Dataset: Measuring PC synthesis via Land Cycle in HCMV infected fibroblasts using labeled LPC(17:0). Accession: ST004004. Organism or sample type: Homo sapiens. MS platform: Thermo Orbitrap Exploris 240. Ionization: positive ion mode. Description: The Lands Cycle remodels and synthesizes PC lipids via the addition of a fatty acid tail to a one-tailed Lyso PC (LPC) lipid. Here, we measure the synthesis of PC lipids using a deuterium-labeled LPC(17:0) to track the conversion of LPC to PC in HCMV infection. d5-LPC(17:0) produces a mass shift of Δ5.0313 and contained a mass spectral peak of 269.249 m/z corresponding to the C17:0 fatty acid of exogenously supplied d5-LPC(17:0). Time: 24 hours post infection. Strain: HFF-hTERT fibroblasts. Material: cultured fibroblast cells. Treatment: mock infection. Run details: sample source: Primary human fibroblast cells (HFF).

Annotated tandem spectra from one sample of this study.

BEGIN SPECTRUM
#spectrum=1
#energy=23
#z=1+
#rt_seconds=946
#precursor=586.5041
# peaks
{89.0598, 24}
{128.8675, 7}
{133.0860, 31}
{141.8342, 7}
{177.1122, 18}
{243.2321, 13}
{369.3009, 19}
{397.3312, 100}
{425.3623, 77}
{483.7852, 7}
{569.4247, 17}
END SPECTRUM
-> Best ion formula, uncertain: C34H68NO6+.
Peaks: 243.2321: C15H31O2+; 369.3009: C22H41O4+; 397.3312: C24H45O4+; 425.3623: C26H49O4+

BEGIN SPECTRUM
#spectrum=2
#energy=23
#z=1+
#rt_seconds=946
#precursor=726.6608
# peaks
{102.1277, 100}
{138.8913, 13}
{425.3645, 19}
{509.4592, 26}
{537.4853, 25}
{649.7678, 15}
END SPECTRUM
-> Composition C44H88NO6+; not identified further. Class: Glycerolipids. (p = 0.99)

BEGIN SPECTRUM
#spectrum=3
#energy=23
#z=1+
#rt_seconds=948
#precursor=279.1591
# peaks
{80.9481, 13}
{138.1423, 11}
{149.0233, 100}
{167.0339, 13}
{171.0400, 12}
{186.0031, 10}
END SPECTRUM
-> Ion C16H23O4+, likely [M+H]+ of C16H22O4; structure open. Class: Benzene and substituted derivatives. (p = 0.97).
Peaks: 149.0233: C8H5O3+; 167.0339: C8H7O4+
Structure candidates for C16H22O4 [M+H]+, most likely first: Dibutyl phthalate, CCCCOC(=O)c1ccccc1C(=O)OCCCC: 30%; Octyl hydrogen phthalate, CCCCCCCCOC(=O)c1ccccc1C(=O)O: 5%; Diisobutyl phthalate, CC(C)COC(=O)c1ccccc1C(=O)OCC(C)C: 5%; MEHP, CCCCC(CC)COC(=O)c1ccccc1C(=O)O: 4%; something else: 56%

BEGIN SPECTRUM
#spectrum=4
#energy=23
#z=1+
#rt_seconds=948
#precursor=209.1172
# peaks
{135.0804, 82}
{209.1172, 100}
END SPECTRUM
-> Composition C12H17O3+; not identified further. (p = 0.99).
Peaks: 135.0804: C9H11O+ (C3H6O2 lost); 209.1172: precursor

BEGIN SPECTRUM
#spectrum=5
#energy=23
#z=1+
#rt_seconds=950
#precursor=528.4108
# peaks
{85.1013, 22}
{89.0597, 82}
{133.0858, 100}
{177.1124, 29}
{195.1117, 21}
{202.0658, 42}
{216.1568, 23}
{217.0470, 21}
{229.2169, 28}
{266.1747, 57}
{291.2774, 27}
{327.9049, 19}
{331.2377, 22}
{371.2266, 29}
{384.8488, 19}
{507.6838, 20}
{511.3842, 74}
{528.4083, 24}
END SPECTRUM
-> Composition C26H58NO9+; not identified further. Class: Organooxygen compounds. (p = 0.98).
Peaks: 85.1013: C6H13+; 89.0597: C4H9O2+; 133.0858: C6H13O3+; 177.1124: C8H17O4+; 229.2169: C14H29O2+; 266.1747: C15H24NO3+; 371.2266: C16H35O9+; 511.3842: C26H55O9+ (NH3 lost); 528.4083: precursor

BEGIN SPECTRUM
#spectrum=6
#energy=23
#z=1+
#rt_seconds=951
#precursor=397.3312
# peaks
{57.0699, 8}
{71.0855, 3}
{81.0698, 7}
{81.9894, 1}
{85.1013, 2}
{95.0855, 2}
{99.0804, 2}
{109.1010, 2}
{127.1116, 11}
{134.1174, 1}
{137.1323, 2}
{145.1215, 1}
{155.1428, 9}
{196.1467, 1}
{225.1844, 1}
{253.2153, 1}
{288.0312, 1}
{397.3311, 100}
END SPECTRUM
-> Composition C24H45O4+; not identified further. Class: Fatty Acyls. May be an in-source fragment. (p = 0.99).
Peaks: 57.0699: C4H9+; 71.0855: C5H11+; 81.0698: C6H9+; 85.1013: C6H13+; 95.0855: C7H11+; 99.0804: C6H11O+; 109.1010: C8H13+; 127.1116: C8H15O+; 137.1323: C10H17+; 145.1215: C8H17O2+; 155.1428: C10H19O+; 225.1844: C14H25O2+; 253.2153: C16H29O2+; 397.3311: precursor

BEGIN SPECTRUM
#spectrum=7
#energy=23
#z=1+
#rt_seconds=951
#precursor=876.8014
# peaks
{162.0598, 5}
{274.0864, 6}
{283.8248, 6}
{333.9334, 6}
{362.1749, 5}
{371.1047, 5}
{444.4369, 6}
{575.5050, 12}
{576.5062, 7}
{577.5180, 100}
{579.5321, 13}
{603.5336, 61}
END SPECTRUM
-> Lipid: TG 52:2 (C55H102O6, [M+NH4]+).
Peaks: 577.5180: C37H69O4+; 603.5336: C39H71O4+

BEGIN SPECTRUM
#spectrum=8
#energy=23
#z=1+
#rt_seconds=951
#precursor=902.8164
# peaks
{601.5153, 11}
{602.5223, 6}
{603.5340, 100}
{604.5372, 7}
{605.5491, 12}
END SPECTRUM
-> Level 3: TG 54:3 | C57H104O6 | [M+NH4]+.
Peaks: 603.5340: C39H71O4+; 605.5491: C39H73O4+

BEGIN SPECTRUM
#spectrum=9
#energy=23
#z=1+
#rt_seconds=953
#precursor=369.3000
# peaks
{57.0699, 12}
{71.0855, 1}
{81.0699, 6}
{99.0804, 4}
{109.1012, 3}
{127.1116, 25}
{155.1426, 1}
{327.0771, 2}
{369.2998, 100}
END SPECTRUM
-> Composition C22H41O4+; not identified further. Class: Fatty Acyls. May be an in-source fragment. (p = 1.00).
Peaks: 57.0699: C4H9+; 71.0855: C5H11+; 81.0699: C6H9+; 99.0804: C6H11O+; 109.1012: C8H13+; 127.1116: C8H15O+; 155.1426: C10H19O+; 369.2998: precursor

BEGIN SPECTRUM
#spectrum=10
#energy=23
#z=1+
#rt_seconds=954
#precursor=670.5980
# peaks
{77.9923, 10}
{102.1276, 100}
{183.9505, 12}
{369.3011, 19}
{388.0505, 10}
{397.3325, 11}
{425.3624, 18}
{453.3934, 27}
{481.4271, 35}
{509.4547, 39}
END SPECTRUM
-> Composition C40H80NO6+; not identified further. Class: Glycerolipids. (p = 0.99).
Peaks: 425.3624: C26H49O4+; 453.3934: C28H53O4+

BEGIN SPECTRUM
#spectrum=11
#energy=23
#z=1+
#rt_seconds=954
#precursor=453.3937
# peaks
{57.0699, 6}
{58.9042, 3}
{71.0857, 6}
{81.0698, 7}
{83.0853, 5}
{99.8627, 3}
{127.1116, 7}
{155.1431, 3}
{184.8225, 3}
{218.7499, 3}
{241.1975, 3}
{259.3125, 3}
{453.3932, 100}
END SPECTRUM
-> Composition C28H53O4+; not identified further. (p = 0.91).
Peaks: 57.0699: C4H9+; 71.0857: C5H11+; 81.0698: C6H9+; 83.0853: C6H11+; 127.1116: C8H15O+; 155.1431: C10H19O+; 453.3932: precursor
Structure candidates for C28H52O4 [M+H]+, most likely first: bis(8-methylnonyl) cyclohexane-1,2-dicarboxylate, CC(C)CCCCCCCOC(=O)C1CCCCC1C(=O)OCCCCCCCC(C)C: 35%; something else: 65%

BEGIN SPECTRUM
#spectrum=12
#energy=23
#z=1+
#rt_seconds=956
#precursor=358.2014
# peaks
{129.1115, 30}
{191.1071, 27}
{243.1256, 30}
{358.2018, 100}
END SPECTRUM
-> Composition C21H28NO4+; not identified further. (p = 0.92).
Peaks: 191.1071: C12H15O2+; 243.1256: C15H17NO2+•; 358.2018: precursor

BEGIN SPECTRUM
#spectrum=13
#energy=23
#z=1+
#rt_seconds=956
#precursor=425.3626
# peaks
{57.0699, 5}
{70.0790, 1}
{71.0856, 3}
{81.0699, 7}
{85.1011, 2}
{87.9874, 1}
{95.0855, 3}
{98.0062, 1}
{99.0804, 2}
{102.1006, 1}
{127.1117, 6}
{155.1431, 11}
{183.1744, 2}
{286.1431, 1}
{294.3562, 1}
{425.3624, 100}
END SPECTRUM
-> Composition C26H49O4+; not identified further. May be an in-source fragment. (p = 1.00).
Peaks: 57.0699: C4H9+; 71.0856: C5H11+; 81.0699: C6H9+; 85.1011: C6H13+; 95.0855: C7H11+; 99.0804: C6H11O+; 127.1117: C8H15O+; 155.1431: C10H19O+; 183.1744: C12H23O+; 425.3624: precursor

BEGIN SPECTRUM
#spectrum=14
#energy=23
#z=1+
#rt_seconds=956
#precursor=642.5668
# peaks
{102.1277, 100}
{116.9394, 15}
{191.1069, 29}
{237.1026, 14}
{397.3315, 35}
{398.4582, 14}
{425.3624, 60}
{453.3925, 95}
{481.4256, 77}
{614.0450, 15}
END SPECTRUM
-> Composition C38H76NO6+; not identified further. Class: Glycerolipids. (p = 1.00).
Peaks: 191.1069: C12H15O2+; 397.3315: C24H45O4+; 425.3624: C26H49O4+; 453.3925: C28H53O4+; 481.4256: C30H57O4+

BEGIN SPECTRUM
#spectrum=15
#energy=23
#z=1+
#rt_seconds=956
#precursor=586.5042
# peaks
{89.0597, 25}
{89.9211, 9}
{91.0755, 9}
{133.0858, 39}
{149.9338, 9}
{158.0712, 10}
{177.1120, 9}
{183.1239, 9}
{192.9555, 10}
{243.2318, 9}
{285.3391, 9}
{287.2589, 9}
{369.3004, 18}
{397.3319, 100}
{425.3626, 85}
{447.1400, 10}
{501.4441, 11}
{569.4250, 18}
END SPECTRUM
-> Best ion formula, uncertain: C34H68NO6+.
Peaks: 91.0755: C4H11O2+; 243.2318: C15H31O2+; 287.2589: C17H35O3+; 369.3004: C22H41O4+; 397.3319: C24H45O4+; 425.3626: C26H49O4+

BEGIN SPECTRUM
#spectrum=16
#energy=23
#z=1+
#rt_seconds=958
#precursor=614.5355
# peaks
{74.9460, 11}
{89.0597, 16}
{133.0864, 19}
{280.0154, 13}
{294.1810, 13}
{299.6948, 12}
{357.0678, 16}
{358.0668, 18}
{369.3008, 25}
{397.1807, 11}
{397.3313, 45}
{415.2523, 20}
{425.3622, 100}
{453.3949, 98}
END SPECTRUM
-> Ion C36H72NO6+, likely [M+NH4]+ of C36H68O6; structure open. Class: Glycerolipids. (p = 0.96).
Peaks: 369.3008: C22H41O4+; 397.3313: C24H45O4+; 425.3622: C26H49O4+; 453.3949: C28H53O4+

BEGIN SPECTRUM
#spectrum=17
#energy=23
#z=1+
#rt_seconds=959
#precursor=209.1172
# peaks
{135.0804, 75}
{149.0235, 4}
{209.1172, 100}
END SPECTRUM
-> Composition C12H17O3+; not identified further. (p = 0.98).
Peaks: 135.0804: C9H11O+ (C3H6O2 lost); 209.1172: precursor

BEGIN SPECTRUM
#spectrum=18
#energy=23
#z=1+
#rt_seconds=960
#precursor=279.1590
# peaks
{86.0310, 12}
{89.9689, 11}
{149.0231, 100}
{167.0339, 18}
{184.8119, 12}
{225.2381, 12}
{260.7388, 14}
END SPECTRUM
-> Ion C16H23O4+, likely [M+H]+ of C16H22O4; structure open. Class: Benzene and substituted derivatives. (p = 0.94).
Peaks: 149.0231: C8H5O3+; 167.0339: C8H7O4+
Structure candidates for C16H22O4 [M+H]+, most likely first: Diisobutyl phthalate, CC(C)COC(=O)c1ccccc1C(=O)OCC(C)C: 19%; Octyl hydrogen phthalate, CCCCCCCCOC(=O)c1ccccc1C(=O)O: 4%; Dibutyl phthalate, CCCCOC(=O)c1ccccc1C(=O)OCCCC: 4%; something else: 73%

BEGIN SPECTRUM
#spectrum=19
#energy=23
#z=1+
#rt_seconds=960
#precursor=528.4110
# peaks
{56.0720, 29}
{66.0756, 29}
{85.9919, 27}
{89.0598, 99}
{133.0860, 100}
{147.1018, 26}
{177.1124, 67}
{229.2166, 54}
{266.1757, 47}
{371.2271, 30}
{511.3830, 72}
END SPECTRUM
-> Composition C26H58NO9+; not identified further. Class: Organooxygen compounds. (p = 1.00).
Peaks: 89.0598: C4H9O2+; 133.0860: C6H13O3+; 147.1018: C7H15O3+; 177.1124: C8H17O4+; 229.2166: C14H29O2+; 266.1757: C15H24NO3+; 371.2271: C16H35O9+; 511.3830: C26H55O9+ (NH3 lost)

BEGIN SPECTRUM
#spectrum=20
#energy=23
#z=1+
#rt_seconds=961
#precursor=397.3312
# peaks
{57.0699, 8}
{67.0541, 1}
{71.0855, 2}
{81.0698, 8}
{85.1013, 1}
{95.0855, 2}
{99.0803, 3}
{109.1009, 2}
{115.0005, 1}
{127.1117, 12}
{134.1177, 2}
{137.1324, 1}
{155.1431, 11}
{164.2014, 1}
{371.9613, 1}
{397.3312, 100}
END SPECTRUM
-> Composition C24H45O4+; not identified further. Class: Fatty Acyls. May be an in-source fragment. (p = 0.99).
Peaks: 57.0699: C4H9+; 67.0541: C5H7+; 71.0855: C5H11+; 81.0698: C6H9+; 85.1013: C6H13+; 95.0855: C7H11+; 99.0803: C6H11O+; 109.1009: C8H13+; 127.1117: C8H15O+; 137.1324: C10H17+; 155.1431: C10H19O+; 397.3312: precursor
